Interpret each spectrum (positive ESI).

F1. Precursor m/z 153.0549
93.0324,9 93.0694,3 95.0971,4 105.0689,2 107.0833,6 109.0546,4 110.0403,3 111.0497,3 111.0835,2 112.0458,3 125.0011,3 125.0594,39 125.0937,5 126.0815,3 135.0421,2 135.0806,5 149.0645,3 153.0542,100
Likely formula C8H8O3 ([M+H]+, ion C8H9O3+). RT 2.5 min.
Assigned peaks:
  93.0324: C6H5O+ (C2H4O2 lost)
  125.0594: C7H9O2+ (CO lost)
  153.0542: precursor

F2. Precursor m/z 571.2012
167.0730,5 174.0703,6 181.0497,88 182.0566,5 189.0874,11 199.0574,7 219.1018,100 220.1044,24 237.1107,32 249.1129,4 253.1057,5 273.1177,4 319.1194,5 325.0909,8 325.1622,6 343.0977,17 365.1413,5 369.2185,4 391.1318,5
Likely formula C26H34O14 ([M+H]+, ion C26H35O14+). RT 2.8 min.
Assigned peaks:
  181.0497: C9H9O4+
  219.1018: C13H15O3+
  237.1107: C13H17O4+
  249.1129: C14H17O4+
  253.1057: C13H17O5+
  273.1177: C9H21O9+
  319.1194: C17H19O6+
  325.0909: C15H17O8+
  325.1622: C17H25O6+
  365.1413: C15H25O10+

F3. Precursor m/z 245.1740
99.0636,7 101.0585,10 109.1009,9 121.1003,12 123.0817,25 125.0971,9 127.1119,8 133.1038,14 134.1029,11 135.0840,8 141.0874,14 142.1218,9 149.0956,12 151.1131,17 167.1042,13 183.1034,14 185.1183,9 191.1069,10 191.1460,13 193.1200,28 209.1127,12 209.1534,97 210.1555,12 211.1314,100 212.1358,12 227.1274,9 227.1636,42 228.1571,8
The ion is C13H25O4+. RT 2.9 min.
Assigned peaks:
  101.0585: C5H9O2+ (C8H16O2 lost)
  109.1009: C8H13+ (C5H12O4 lost)
  121.1003: C9H13+ (C4H12O4 lost)
  125.0971: C8H13O+ (C5H12O3 lost)
  127.1119: C8H15O+ (C5H10O3 lost)
  149.0956: C10H13O+ (C3H12O3 lost)
  185.1183: C10H17O3+ (C3H8O lost)
  209.1534: C13H21O2+ (2 H2O lost)
  211.1314: C12H19O3+ (CH6O lost)
  227.1636: C13H23O3+ (H2O lost)

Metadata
Species named by the depositors: Homo sapiens
MS platform: maXis
Preparation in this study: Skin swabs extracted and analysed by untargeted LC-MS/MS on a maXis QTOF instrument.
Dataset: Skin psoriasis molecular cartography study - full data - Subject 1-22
Keywords: Skin, Psoriasis
